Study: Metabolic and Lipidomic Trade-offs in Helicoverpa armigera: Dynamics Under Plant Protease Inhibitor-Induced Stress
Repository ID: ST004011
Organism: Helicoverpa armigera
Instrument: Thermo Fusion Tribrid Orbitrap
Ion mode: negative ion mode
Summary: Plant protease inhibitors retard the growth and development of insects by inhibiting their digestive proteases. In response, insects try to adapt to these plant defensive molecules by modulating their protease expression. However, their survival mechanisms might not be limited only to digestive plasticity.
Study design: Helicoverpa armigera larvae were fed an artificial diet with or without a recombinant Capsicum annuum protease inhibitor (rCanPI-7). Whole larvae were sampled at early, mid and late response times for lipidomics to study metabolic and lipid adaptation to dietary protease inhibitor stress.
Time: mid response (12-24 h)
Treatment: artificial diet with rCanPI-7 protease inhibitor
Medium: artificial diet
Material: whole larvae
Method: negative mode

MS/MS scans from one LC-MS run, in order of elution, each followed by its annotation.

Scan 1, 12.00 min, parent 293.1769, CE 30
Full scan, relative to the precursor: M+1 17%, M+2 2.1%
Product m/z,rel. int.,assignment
192.116,0.04,
220.147,0.40,C14H20O2-•
221.155,1.00,C14H21O2- (loss of C3H4O2)
236.106,0.63,C13H16O4-•
Assignment: The ion is best explained as C17H25O4-.

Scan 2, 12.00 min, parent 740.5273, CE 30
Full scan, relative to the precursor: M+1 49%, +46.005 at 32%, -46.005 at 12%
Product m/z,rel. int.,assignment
75.053,0.02,
136.969,0.03,
271.025,0.03,
277.217,1.00,C18H29O2-
278.221,0.03,
279.233,0.73,C18H31O2-
281.249,0.35,C18H33O2-
283.265,0.10,C18H35O2-
294.356,0.03,
407.426,0.03,
462.336,0.04,C24H49NO5P-
480.347,0.03,
494.436,0.03,
728.659,0.03,
Assignment: The ion is C41H75NO8P-. Class: Glycerophospholipids.

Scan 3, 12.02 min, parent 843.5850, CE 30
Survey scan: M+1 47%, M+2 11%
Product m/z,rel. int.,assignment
112.986,1.00,C2H2NaO4-
168.043,0.03,
279.234,0.03,
715.577,0.24,
Assignment: The ion is C43H85N2NaO10P-. Another ion of the same compound would help confirm this.

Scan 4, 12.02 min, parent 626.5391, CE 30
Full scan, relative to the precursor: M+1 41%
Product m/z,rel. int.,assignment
212.202,0.04,
242.213,0.02,
309.316,0.05,C21H41O-
355.322,0.03,
380.354,0.07,C24H46NO2-
396.348,0.03,
532.511,0.08,C35H66NO2- (loss of C2H6O4)
562.521,0.04,
580.532,1.00,C36H70NO4- (loss of CH2O2)
Assignment: The ion is C37H72NO6-. Class: Organooxygen compounds.

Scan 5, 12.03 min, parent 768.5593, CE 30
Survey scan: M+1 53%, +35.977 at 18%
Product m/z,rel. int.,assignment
140.011,0.02,
157.892,0.02,
196.038,0.02,
253.217,0.04,C16H29O2-
277.217,0.26,C18H29O2-
279.233,1.00,C18H31O2-
281.249,0.05,C18H33O2-
307.264,0.03,
309.280,0.30,C20H37O2-
311.296,0.09,C20H39O2-
407.036,0.02,
407.091,0.02,
455.007,0.02,
472.107,0.02,
506.326,0.02,
592.234,0.03,
716.580,0.11,
744.522,0.02,
768.559,0.03,C43H79NO8P- (precursor)
Assignment: Lipid: PE 18:2_20:1 (C43H80NO8P, [M-H]-).

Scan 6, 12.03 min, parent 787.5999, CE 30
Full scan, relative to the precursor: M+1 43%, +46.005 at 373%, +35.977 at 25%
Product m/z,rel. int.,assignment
78.959,0.03,
168.043,0.26,C4H11NO4P-
279.233,0.04,
283.265,0.03,
284.268,0.02,
727.577,1.00,C41H80N2O6P- (loss of C2H4O2)
Assignment: SM 37:2;O2, C42H83N2O6P, [M+HCOO]-; sphingomyelin by its class-specific fragments.

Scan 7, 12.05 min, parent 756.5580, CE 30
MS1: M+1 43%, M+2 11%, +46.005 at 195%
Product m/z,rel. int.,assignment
279.233,1.00,C18H31O2-
280.237,0.07,
281.249,0.05,C18H33O2-
295.265,0.03,
297.280,0.33,C19H37O2-
494.325,0.03,
Assignment: Level 3: PE 18:2_19:0 | C42H80NO8P | [M-H]-. Double-bond positions are not determined.

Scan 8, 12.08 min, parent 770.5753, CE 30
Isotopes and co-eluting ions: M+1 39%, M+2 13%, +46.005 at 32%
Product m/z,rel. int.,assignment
140.011,0.02,
196.038,0.02,
279.233,0.08,C18H31O2-
281.249,1.00,C18H33O2-
283.264,0.02,
309.280,0.35,C20H37O2-
506.326,0.03,
770.568,0.02,C43H81NO8P- (precursor)
Assignment: Level 3: PE 18:1_20:1 | C43H82NO8P | [M-H]-.

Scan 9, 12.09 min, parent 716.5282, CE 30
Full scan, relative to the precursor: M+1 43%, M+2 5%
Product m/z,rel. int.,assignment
78.959,0.02,
140.012,0.09,C2H7NO4P-
253.218,0.02,
255.233,0.39,C16H31O2-
281.249,1.00,C18H33O2-
452.279,0.03,
Assignment: PE 16:0_18:1, C39H76NO8P, [M-H]-; phosphatidylethanolamine by its class-specific fragments. Chain lengths come from the fragments; sn-positions and double-bond positions are open.

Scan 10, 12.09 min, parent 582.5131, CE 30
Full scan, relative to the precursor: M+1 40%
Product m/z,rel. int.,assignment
122.015,0.14,
127.884,0.13,
161.000,0.13,
194.876,0.14,
207.175,0.20,C14H23O-
244.228,0.19,C14H30NO2-
255.233,0.27,C16H31O2-
256.237,0.18,
272.260,0.17,C16H34NO2-
279.235,0.17,
309.317,0.16,C21H41O-
310.312,0.22,C20H40NO-
336.328,0.31,C22H42NO-
352.323,0.18,C22H42NO2-
380.352,0.14,C24H46NO2-
407.118,0.15,
426.941,0.15,
536.506,1.00,C34H66NO3- (loss of CH2O2)
564.538,0.22,
Assignment: The ion is C35H68NO5-.

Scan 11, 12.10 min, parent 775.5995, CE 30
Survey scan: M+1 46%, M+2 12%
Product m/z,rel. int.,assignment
168.043,0.17,C4H11NO4P-
715.577,1.00,C40H80N2O6P- (loss of C2H4O2)
Assignment: [M+HCOO]- of SM 36:1;O2, C41H83N2O6P.

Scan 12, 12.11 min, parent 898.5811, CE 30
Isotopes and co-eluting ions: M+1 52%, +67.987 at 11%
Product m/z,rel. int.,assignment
112.985,1.00,C2H2NaO4-
279.233,0.05,C18H31O2-
Assignment: The ion is C46H86NNaO12P-. Another ion of the same compound would help confirm this.

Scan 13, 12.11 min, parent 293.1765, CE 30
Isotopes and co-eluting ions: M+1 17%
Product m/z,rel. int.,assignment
192.115,0.03,
220.147,0.38,C14H20O2-•
221.155,1.00,C14H21O2- (loss of C3H4O2)
236.106,0.62,C13H16O4-•
Assignment: Precursor ion composition C17H25O4-; no structure assigned.

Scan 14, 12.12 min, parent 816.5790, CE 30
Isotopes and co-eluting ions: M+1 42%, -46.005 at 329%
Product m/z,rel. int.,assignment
89.024,0.07,C3H5O3-
101.024,0.06,C4H5O3-
157.151,0.03,
168.043,0.03,
224.070,0.04,
255.796,0.03,
267.233,0.04,
269.249,0.54,C17H33O2-
277.218,0.06,C18H29O2-
278.220,0.04,
279.233,1.00,C18H31O2-
281.249,0.09,C18H33O2-
290.970,0.03,
311.296,0.03,
380.354,0.04,
444.983,0.03,
590.553,0.12,C38H72NO3-
608.562,0.06,C38H74NO4-
655.653,0.03,
656.024,0.03,
756.558,0.07,C42H79NO8P- (loss of C2H4O2)
770.616,0.06,
Assignment: Lipid: PC 17:0_18:2 (C43H82NO8P, [M+HCOO]-).

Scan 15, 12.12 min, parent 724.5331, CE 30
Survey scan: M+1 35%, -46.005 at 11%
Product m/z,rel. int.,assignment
100.933,0.08,
277.218,1.00,C18H29O2-
279.233,0.28,C18H31O2-
446.306,0.04,
464.316,0.09,C23H47NO6P-
724.531,0.03,C41H75NO7P- (precursor)
Assignment: The ion is C41H75NO7P-. Class: Glycerophospholipids.

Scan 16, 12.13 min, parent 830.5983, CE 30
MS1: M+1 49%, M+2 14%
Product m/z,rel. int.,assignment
168.043,0.02,
279.234,1.00,C18H31O2-
281.249,0.16,C18H33O2-
283.264,0.36,C18H35O2-
508.342,0.05,C25H51NO7P-
770.572,0.09,C43H81NO8P- (loss of C2H4O2)
Assignment: C45H85NO10P-; most likely C44H84NO8P as [M+HCOO]-. No structure assigned. Class: Glycerophospholipids.

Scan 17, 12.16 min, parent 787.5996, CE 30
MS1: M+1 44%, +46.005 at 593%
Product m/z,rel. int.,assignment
78.959,0.07,O3P-
142.094,0.03,
148.808,0.04,
148.817,0.06,
148.826,0.09,
148.836,0.12,
148.846,0.07,
148.856,0.04,
148.864,0.03,
152.996,0.03,
168.043,0.21,C4H11NO4P-
218.195,0.03,
261.246,0.03,
279.233,0.03,
280.236,0.04,
281.249,0.04,C18H33O2-
283.264,0.04,
335.007,0.03,
467.797,0.03,
727.576,1.00,C41H80N2O6P- (loss of C2H4O2)
761.239,0.03,
Assignment: Lipid: SM 37:2;O2 (C42H83N2O6P, [M+HCOO]-).

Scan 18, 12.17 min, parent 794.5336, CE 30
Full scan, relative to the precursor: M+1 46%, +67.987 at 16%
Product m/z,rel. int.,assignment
255.234,0.04,
277.217,0.05,C18H29O2-
279.233,1.00,C18H31O2-
281.249,0.08,C18H33O2-
446.305,0.04,C23H45NO5P-
464.315,0.09,
726.544,0.08,
Assignment: [M-H+HCOONa]- of PE O-36:3, C41H78NO7P. Another ion of the same compound would help confirm this.

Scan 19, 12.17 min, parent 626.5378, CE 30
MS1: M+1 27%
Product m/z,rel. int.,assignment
212.202,0.03,
242.213,0.03,
309.317,0.04,
352.322,0.03,
355.322,0.03,
380.354,0.05,C24H46NO2-
396.349,0.04,C24H46NO3-
532.509,0.07,C35H66NO2- (loss of C2H6O4)
550.520,0.02,
562.520,0.04,C36H68NO3- (loss of CH2O2 + H2O)
580.477,0.03,
580.531,1.00,C36H70NO4- (loss of CH2O2)
580.586,0.02,
Assignment: The ion is C37H72NO6-.

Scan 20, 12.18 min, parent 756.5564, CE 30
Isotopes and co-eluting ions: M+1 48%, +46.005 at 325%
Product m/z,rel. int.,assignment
140.012,0.03,
196.038,0.04,
243.139,0.02,
265.081,0.02,
277.218,0.11,C18H29O2-
278.221,0.12,
279.233,1.00,C18H31O2-
280.236,0.17,
281.249,0.07,C18H33O2-
297.280,0.27,C19H37O2-
422.268,0.02,
424.368,0.03,
482.538,0.02,
493.348,0.03,
551.331,0.02,
694.308,0.03,
Assignment: Level 3: PE 18:2_19:0 | C42H80NO8P | [M-H]-.
